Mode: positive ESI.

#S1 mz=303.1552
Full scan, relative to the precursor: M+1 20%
303.1554 / 100 "C13H23N2O6+ precursor"
71.0499 / 25 "C4H7O+"
98.0605 / 23 "C5H8NO+"
99.0445 / 19 "C5H7O2+"
116.0710 / 15 "C5H10NO2+"
235.1079 / 11 "C12H15N2O3+ loss of CH8O3"
176.0715 / 7 "C10H10NO2+"
188.0921 / 7 "C8H14NO4+"
250.1083 / 5 "C13H16NO4+ loss of 2 H2O + NH3"
140.0704 / 5 "C7H10NO2+"
152.0708 / 5 "C8H10NO2+"
218.0820 / 5 "C12H12NO3+ loss of CH11NO3"
285.1453 / 4 "C13H21N2O5+ loss of H2O"
70.0658 / 4 "C4H8N+"
Best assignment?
Composition C13H23N2O6+; not identified further. Likely class: Carboxylic acids and derivatives. Retention time: 1.9 min. Energy setting: 40.

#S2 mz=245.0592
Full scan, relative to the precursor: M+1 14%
142.0322 / 100 "C6H8NOS+"
170.0272 / 33 "C7H8NO2S+ loss of C2H5NO2"
245.0598 / 24 "C9H13N2O4S+ precursor"
113.0349 / 16 "C4H5N2O2+"
114.0376 / 13 "C5H8NS+"
80.0501 / 11 "C5H6N+"
116.0166 / 7 "C4H6NOS+"
183.9121 / 6
84.0451 / 6 "C4H6NO+"
199.0547 / 6 "C8H11N2O2S+ loss of CH2O2"
227.0485 / 5 "C9H11N2O3S+ loss of H2O"
116.0706 / 4 "C5H10NO2+"
55.9353 / 4
227.9386 / 4
Annotation?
Ion formula probably C9H13N2O4S+. Likely class: Carboxylic acids and derivatives. Possibly formed in the source. Retention time: 2.0 min. Energy setting: 40.

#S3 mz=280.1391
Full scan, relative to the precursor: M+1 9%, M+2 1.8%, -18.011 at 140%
262.1284 / 100 "C11H20NO6+ loss of H2O"
216.1231 / 42 "C10H18NO4+ loss of CH2O2 + H2O"
244.1178 / 29 "C11H18NO5+ loss of 2 H2O"
72.0813 / 20 "C4H10N+"
84.0813 / 14 "C5H10N+"
198.1126 / 13 "C10H16NO3+ loss of CH6O4"
85.0289 / 13 "C4H5O2+"
118.0864 / 13 "C5H12NO2+"
130.0863 / 12 "C6H12NO2+"
127.0390 / 11
280.1392 / 9 "C11H22NO7+ precursor"
97.0287 / 9 "C5H5O2+"
234.1335 / 8 "C10H20NO5+ loss of CH2O2"
69.0342 / 7
Best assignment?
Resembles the [M+H]+ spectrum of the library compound (CC(C)(C)C(N)C(=O)OCC(=O)C(O)C(O)C(O)CO, m/z 294.1547); the precursor differs by -CH2. 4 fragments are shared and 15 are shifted. Likely C11H21NO7, observed as [M+H]+. The formula is firmer than the structure. Retention time: 2.0 min. Energy setting: 40.

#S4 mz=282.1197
150.0773 / 100 "C6H8N5+"
213.7762 / 19
282.1192 / 16 "C11H16N5O4+ precursor"
69.0705 / 13 "C5H9+"
136.0618 / 10 "C5H6N5+"
83.0860 / 10 "C6H11+"
57.0706 / 9 "C4H9+"
265.2522 / 9
97.1017 / 9 "C7H13+"
247.2414 / 8
55.0550 / 8 "C4H7+"
85.0290 / 6 "C4H5O2+"
95.0859 / 6 "C7H11+"
71.0861 / 4 "C5H11+"
Annotation?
Composition C11H16N5O4+; not identified further. Retention time: 2.0 min. Energy setting: 40.

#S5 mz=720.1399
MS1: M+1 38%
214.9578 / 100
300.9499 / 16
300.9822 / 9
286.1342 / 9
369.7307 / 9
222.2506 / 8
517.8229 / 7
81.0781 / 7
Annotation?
No annotation. Retention time: 2.1 min. Energy setting: 40.

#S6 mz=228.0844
142.0863 / 100 "C7H12NO2+ loss of CH3NaO3"
70.0658 / 67 "C4H8N+"
183.9124 / 27
228.0844 / 16 "C8H15NNaO5+ precursor"
60.0815 / 15 "C3H10N+"
201.9229 / 13
124.0759 / 11 "C7H10NO+"
58.0659 / 11 "C3H8N+"
55.9352 / 11
114.0553 / 10 "C5H8NO2+"
170.0812 / 7 "C8H12NO3+ loss of H3NaO2"
114.0916 / 5 "C6H12NO+"
213.9224 / 4
219.9333 / 4
Annotation?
Composition C8H15NNaO5+; not identified further. Another ion of the same compound would help confirm this. Retention time: 2.1 min. Energy setting: 40.

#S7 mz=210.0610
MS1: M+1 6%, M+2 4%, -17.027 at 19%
129.0183 / 100 "C5H5O4+ loss of CH7NO3"
147.0289 / 51 "C5H7O5+ loss of CH5NO2"
175.0238 / 48 "C6H7O6+ loss of H2O + NH3"
149.9610 / 47
157.0133 / 44 "C6H5O5+ loss of 2 H2O + NH3"
139.0026 / 35
166.0477 / 33
105.9351 / 29
55.9351 / 25
167.9716 / 21
111.0082 / 12 "C5H3O3+ loss of CH9NO4"
72.9379 / 10
193.0347 / 9 "C6H9O7+ loss of NH3"
90.9482 / 8
Annotation?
C6H12NO7+; most likely C6H8O7 as [M+NH4]+. No structure assigned. Retention time: 2.1 min. Energy setting: 40.
Possible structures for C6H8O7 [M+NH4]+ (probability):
  Citric acid, O=C(O)CC(O)(CC(=O)O)C(=O)O, p=0.26
  not listed, p=0.74

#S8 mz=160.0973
60.0814 / 100 "C3H10N+"
58.0658 / 38 "C3H8N+"
59.0737 / 34
59.0498 / 10 "C3H7O+"
73.0654 / 3
55.0550 / 3
101.0599 / 3
57.0342 / 3
What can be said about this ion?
Composition C7H14NO3+; not identified further. Retention time: 2.1 min. Energy setting: 40.
Possible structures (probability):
  C[N+](C)(C)C(C=O)CC(=O)O as [M]+ (in silico), p=0.06
  C[N+](C)(C)C(CC=O)C(=O)O as [M]+ (in silico), p=0.05
  C[N+](C)(C)CCC(=O)C(=O)O as [M]+ (in silico), p=0.04
  3-Dehydrocarnitine, C[N+](C)(C)CC(=O)CC(=O)[O-] as [M+H]+, p=0.03
  not listed, p=0.82

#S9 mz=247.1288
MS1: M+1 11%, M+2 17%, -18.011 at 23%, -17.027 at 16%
72.0814 / 100 "C4H10N+"
148.0604 / 32 "C5H10NO4+ loss of C5H9NO"
214.1634 / 30
247.1293 / 23 "C10H19N2O5+ precursor"
86.0969 / 21 "C5H12N+"
100.0762 / 21 "C5H10NO+"
55.0550 / 14 "C4H7+"
130.0499 / 11 "C5H8NO3+"
84.0812 / 10 "C5H10N+"
55.9351 / 9
84.0448 / 8 "C4H6NO+"
214.1377 / 7
72.9379 / 7
87.0445 / 6 "C4H7O2+"
Annotation?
C10H19N2O5+; most likely C10H18N2O5 as [M+H]+. No structure assigned. Likely class: Carboxylic acids and derivatives. Retention time: 2.1 min. Energy setting: 40.
Possible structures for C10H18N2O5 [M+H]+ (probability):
  Val-Glu, CC(C)C(N)C(=O)NC(CCC(=O)O)C(=O)O, p=0.35
  gamma-glutamylvaline, CC(C)C(NC(=O)CCC(N)C(=O)O)C(=O)O, p=0.03
  not listed, p=0.62

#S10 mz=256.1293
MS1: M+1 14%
155.0813 / 100 "C7H11N2O2+"
256.1290 / 56 "C11H18N3O4+ precursor"
114.0552 / 34 "C5H8NO2+"
127.0503 / 15 "C5H7N2O2+"
83.0609 / 11 "C4H7N2+"
124.0394 / 9 "C6H6NO2+"
97.0288 / 8 "C5H5O2+"
127.0867 / 7 "C6H11N2O+"
86.0606 / 7 "C4H8NO+"
97.0765 / 7 "C5H9N2+"
140.0682 / 5
109.0764 / 3
56.0503 / 3
88.0761 / 3
Best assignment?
Composition C11H18N3O4+; not identified further. Likely class: Carboxylic acids and derivatives. Retention time: 2.2 min. Energy setting: 40.

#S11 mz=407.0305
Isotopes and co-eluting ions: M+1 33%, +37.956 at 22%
145.0347 / 100
215.0173 / 62
195.0507 / 42
185.0666 / 34
300.9779 / 33
127.0239 / 30
117.0396 / 27
213.0616 / 26
301.0388 / 25
239.0395 / 22 "C11H7F2NO3+•"
101.0084 / 22
119.0188 / 22
257.0501 / 21
389.0176 / 20
Best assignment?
Formula C18H9F3N2O4S ([M+H]+), rings plus double bonds: 14. No structure assigned. Retention time: 2.2 min. Energy setting: 40.

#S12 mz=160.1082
60.0814 / 100 "C3H10N+"
58.0658 / 38 "C3H8N+"
59.0736 / 34
59.0498 / 10 "C3H7O+"
160.1082 / 5 "C6H14N3O2+ precursor"
55.0549 / 3
57.0342 / 3
What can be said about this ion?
Composition C6H14N3O2+; not identified further. Retention time: 2.2 min. Energy setting: 40.

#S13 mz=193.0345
129.0184 / 100 "C5H5O4+ loss of CH2O2 + H2O"
132.9795 / 44
139.0025 / 44
157.0134 / 32 "C6H5O5+ loss of 2 H2O"
111.0080 / 22 "C5H3O3+ loss of CH6O4"
118.9429 / 21
68.9978 / 20 "C3HO2+"
178.9572 / 18
136.9533 / 17
150.9902 / 16
90.9481 / 16
164.9859 / 12
146.9668 / 10
74.9535 / 9
Which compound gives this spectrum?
C6H9O7+; most likely C6H8O7 as [M+H]+. No structure assigned. Retention time: 2.2 min. Energy setting: 40.
Possible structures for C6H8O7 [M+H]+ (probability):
  Citric acid, O=C(O)CC(O)(CC(=O)O)C(=O)O, p=0.26
  2-(dioxiran-3-ylmethyl)-2-hydroxybutanedioic acid, O=C(O)CC(O)(CC1OO1)C(=O)O, p=0.04
  not listed, p=0.70

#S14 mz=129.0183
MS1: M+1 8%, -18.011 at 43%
68.9977 / 100 "C3HO2+ loss of C2H4O2"
84.0448 / 31
124.8282 / 17
59.0360 / 14
What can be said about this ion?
Composition C5H5O4+; not identified further. Retention time: 2.3 min. Energy setting: 40.

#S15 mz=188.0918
142.0500 / 100 "C6H8NO3+ loss of C2H6O"
170.0449 / 42
114.0553 / 32 "C5H8NO2+ loss of C3H6O2"
188.0919 / 17 "C8H14NO4+ precursor"
56.0502 / 13 "C3H6N+"
128.0705 / 13 "C6H10NO2+ loss of C2H4O2"
142.0860 / 13 "C7H12NO2+ loss of CH2O2"
102.0553 / 11 "C4H8NO2+ loss of C4H6O2"
146.0812 / 10 "C6H12NO3+ loss of C2H2O"
72.9377 / 8
174.9908 / 8
146.0608 / 7
130.0500 / 7 "C5H8NO3+ loss of C3H6O"
103.9401 / 6
Identity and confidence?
Composition C8H14NO4+; not identified further. Likely class: Carboxylic acids and derivatives. Retention time: 2.3 min. Energy setting: 40.

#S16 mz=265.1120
122.0712 / 100 "C6H8N3+"
144.0474 / 26 "C6H10NOS+"
55.9351 / 10
265.1115 / 10 "C12H17N4OS+ precursor"
84.9601 / 9
208.8837 / 9
81.0451 / 8 "C4H5N2+"
237.9077 / 8
226.8937 / 6
219.9664 / 5
69.0704 / 5 "C5H9+"
72.9376 / 5
95.0860 / 5 "C7H11+"
161.9609 / 4
What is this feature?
Composition C12H17N4OS+; not identified further. Likely class: Diazines. Retention time: 2.6 min. Energy setting: 40.

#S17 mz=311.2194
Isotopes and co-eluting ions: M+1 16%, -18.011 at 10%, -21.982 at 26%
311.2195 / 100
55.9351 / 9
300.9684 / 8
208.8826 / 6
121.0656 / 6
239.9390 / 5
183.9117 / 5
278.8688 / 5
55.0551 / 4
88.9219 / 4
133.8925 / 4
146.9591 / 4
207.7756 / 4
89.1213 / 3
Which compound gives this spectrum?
No annotation. Retention time: 2.6 min. Energy setting: 40.

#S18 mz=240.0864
58.0659 / 100 "C3H8N+"
240.0862 / 71 "C11H14NO5+ precursor"
84.0813 / 62 "C5H10N+"
196.0969 / 46 "C10H14NO3+ loss of CO2"
194.0814 / 30 "C10H12NO3+ loss of CH2O2"
150.0549 / 30 "C8H8NO2+ loss of C3H6O3"
128.1071 / 27
181.9170 / 19
70.0656 / 16 "C4H8N+"
55.9350 / 13
98.0965 / 10
144.1016 / 9
181.0499 / 9 "C9H9O4+ loss of C2H5NO"
226.9235 / 9
What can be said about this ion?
Ion formula probably C11H14NO5+. Retention time: 2.7 min. Energy setting: 40.

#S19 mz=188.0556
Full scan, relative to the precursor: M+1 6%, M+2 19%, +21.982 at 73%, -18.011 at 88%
142.0499 / 100 "C6H8NO3+ loss of CH2O2"
170.0448 / 44 "C7H8NO4+ loss of H2O"
114.0552 / 31 "C5H8NO2+ loss of C2H2O3"
56.0502 / 12 "C3H6N+"
102.0553 / 12 "C4H8NO2+ loss of C3H2O3"
87.0082 / 5 "C3H3O3+"
88.9529 / 5
53.9399 / 5
96.0449 / 4 "C5H6NO+ loss of C2H4O4"
103.9398 / 4
174.9904 / 3
84.0449 / 3
170.0796 / 3
124.0397 / 3
Identity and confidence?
Composition C7H10NO5+; not identified further. Likely class: Carboxylic acids and derivatives. Retention time: 2.7 min. Energy setting: 40.

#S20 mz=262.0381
136.0757 / 100 "C8H10NO+"
216.0324 / 87 "C8H10NO4S+ loss of CH2O2"
218.0499 / 34
72.9378 / 33
262.0380 / 31 "C9H12NO6S+ precursor"
55.9351 / 29
208.8844 / 26
98.0967 / 25 "C6H12N+"
119.0492 / 23 "C8H7O+"
248.8760 / 22
244.0935 / 20
90.9480 / 19
113.0344 / 17
91.0545 / 16 "C7H7+"
Which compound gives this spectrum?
C9H12NO6S+; most likely C9H11NO6S as [M+H]+. No structure assigned. Likely class: Carboxylic acids and derivatives. Retention time: 2.7 min. Energy setting: 40.
Possible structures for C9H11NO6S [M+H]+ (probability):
  tyrosine O-sulfate, NC(Cc1ccc(OS(=O)(=O)O)cc1)C(=O)O, p=0.43
  not listed, p=0.57

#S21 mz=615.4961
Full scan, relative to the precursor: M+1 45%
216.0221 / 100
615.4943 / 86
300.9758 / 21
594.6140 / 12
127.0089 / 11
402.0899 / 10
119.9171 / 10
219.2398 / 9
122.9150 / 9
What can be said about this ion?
Unassigned. Retention time: 2.8 min. Energy setting: 40.

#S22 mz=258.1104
104.1072 / 100 "C5H14NO+"
217.2233 / 34
258.1088 / 33 "C8H21NO6P+ precursor"
124.9999 / 28 "C2H6O4P+"
86.0966 / 19 "C5H12N+"
55.9350 / 17
141.0712 / 16
140.0675 / 15
98.9754 / 13
203.8829 / 11
216.8917 / 11
202.9124 / 10
72.9375 / 10
184.0733 / 10 "C5H15NO4P+ loss of C3H6O2"
Identity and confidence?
Composition C8H21NO6P+; not identified further. Likely class: Glycerophospholipids. Retention time: 2.8 min. Energy setting: 40.

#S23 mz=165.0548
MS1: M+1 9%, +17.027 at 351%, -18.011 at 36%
123.0441 / 100 "C7H7O2+ loss of C2H2O"
119.0493 / 46 "C8H7O+ loss of CH2O2"
95.0495 / 37 "C6H7O+ loss of C3H2O2"
104.9637 / 28
147.0440 / 26 "C9H7O2+ loss of H2O"
90.9481 / 12
165.0544 / 10 "C9H9O3+ precursor"
91.0547 / 10 "C7H7+ loss of C2H2O3"
74.9534 / 10
56.9430 / 9
105.9351 / 8
72.9378 / 8
88.9689 / 8
118.9429 / 7
Which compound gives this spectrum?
Composition C9H9O3+; not identified further. Retention time: 2.9 min. Energy setting: 40.

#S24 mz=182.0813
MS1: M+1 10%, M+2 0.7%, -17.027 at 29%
136.0756 / 100 "C8H10NO+ loss of CH2O2"
165.0547 / 46 "C9H9O3+ loss of NH3"
123.0442 / 41 "C7H7O2+ loss of C2H5NO"
119.0493 / 28 "C8H7O+ loss of CH5NO2"
105.9351 / 22
149.9611 / 19
147.0441 / 16 "C9H7O2+ loss of H2O + NH3"
91.0547 / 15 "C7H7+ loss of C2H5NO3"
55.9352 / 8
182.0814 / 7 "C9H12NO3+ precursor"
95.0496 / 6 "C6H7O+ loss of C3H5NO2"
89.9404 / 5
72.9378 / 5
71.9300 / 4
Identity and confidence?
[M+H]+ of Tyrosine (C9H11NO3); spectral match. NC(Cc1ccc(O)cc1)C(=O)O. Class: Carboxylic acids and derivatives. Retention time: 2.9 min. Energy setting: 40.

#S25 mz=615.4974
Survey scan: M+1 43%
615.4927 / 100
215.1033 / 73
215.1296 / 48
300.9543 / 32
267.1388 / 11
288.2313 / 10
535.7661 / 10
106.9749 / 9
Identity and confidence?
No annotation. Retention time: 3.0 min. Energy setting: 40.

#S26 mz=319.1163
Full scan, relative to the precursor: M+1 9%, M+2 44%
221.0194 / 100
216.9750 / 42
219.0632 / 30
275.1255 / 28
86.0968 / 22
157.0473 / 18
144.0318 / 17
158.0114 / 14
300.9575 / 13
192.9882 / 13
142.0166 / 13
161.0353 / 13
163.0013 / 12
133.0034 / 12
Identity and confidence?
Not annotated. Retention time: 3.1 min. Energy setting: 40.

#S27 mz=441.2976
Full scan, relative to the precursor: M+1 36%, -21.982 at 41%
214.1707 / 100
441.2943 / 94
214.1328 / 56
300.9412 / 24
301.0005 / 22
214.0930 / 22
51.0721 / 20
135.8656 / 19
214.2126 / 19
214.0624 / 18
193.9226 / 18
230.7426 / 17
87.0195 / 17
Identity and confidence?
No confident match or formula. Retention time: 3.1 min. Energy setting: 40.

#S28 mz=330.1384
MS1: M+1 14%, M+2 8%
330.1385 / 100 "C16H20N5OS+ precursor"
221.0743 / 77 "C11H13N2OS+"
209.0744 / 70 "C10H13N2OS+"
313.1118 / 64 "C16H17N4OS+ loss of NH3"
122.0714 / 62 "C6H8N3+"
190.0560 / 19 "C10H10N2S+•"
81.0452 / 10 "C4H5N2+"
314.1145 / 6
282.0938 / 6
222.0788 / 4
191.0640 / 4 "C10H11N2S+"
178.0564 / 3
210.0782 / 3
110.0714 / 3 "C5H8N3+"
Best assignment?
Ion C16H20N5OS+; neutral C16H19N5OS, RDBE 10; structure open. Retention time: 3.2 min. Energy setting: 40.

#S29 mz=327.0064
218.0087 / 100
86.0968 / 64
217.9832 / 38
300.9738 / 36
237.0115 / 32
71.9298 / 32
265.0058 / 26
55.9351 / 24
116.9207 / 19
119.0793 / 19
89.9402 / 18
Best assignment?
Unassigned. Retention time: 3.3 min. Energy setting: 40.

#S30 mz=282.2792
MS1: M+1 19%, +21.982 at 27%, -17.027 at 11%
282.2788 / 100 "C18H36NO+ precursor"
69.0705 / 26 "C5H9+"
83.0861 / 17 "C6H11+"
97.1015 / 17 "C7H13+"
216.8335 / 16
247.2419 / 14 "C18H31+ loss of H2O + NH3"
55.0549 / 13 "C4H7+"
265.2520 / 12
95.0858 / 12 "C7H11+"
57.0706 / 12 "C4H9+"
81.0705 / 9 "C6H9+"
111.1168 / 8 "C8H15+"
253.8815 / 7
71.0860 / 7 "C5H11+"
Identity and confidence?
Composition C18H36NO+; not identified further. Likely class: Fatty Acyls. Retention time: 3.4 min. Energy setting: 40.

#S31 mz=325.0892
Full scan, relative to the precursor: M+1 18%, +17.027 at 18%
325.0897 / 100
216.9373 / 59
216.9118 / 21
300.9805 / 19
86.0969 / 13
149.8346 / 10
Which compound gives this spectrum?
Unassigned. Retention time: 3.6 min. Energy setting: 40.

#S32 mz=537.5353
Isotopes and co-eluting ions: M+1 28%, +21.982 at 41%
282.2798 / 100 "C18H36NO+"
299.3056 / 22 "C18H39N2O+"
281.2946 / 18
300.9791 / 14
234.8353 / 12
Best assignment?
C34H69N2O2+; most likely C34H68N2O2 as [M+H]+. No structure assigned. Likely class: Fatty Acyls. Retention time: 3.6 min. Energy setting: 40.
Possible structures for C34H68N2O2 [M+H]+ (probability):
  N-[2-(hexadecanoylamino)ethyl]hexadecanamide, CCCCCCCCCCCCCCCC(=O)NCCNC(=O)CCCCCCCCCCCCCCC, p=0.57
  not listed, p=0.43

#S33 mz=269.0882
137.0459 / 100 "C5H5N4O+"
215.8926 / 32
255.8812 / 11
136.0618 / 9 "C4H10NO4+"
183.9131 / 7
55.9352 / 5
81.0703 / 5 "C6H9+"
57.0708 / 4 "C4H9+"
84.9603 / 4
201.8877 / 4
69.0702 / 4
113.8699 / 3
72.9374 / 3
95.0858 / 3
Annotation?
Composition C10H13N4O5+; not identified further. Retention time: 4.1 min. Energy setting: 40.
Possible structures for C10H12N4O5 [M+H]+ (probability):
  Inosine, O=c1nc[nH]c2c1ncn2C1OC(CO)C(O)C1O, p=0.29
  Allopurinol riboside, OCC1OC(n2ncc3c(O)ncnc32)C(O)C1O, p=0.14
  2-(6-hydroxy-9H-purin-2-yl)oxane-3,4,5-triol, Oc1nc(C2OCC(O)C(O)C2O)nc2[nH]cnc12, p=0.07
  not listed, p=0.50

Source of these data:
Organism: Triticum aestivum
Acquired on: Thermo Q Exactive HF-X Orbitrap
Extract: 80% methanol
Strain: Zhoumai 22
Material: grain
Method: positive polarity, C18
Sample: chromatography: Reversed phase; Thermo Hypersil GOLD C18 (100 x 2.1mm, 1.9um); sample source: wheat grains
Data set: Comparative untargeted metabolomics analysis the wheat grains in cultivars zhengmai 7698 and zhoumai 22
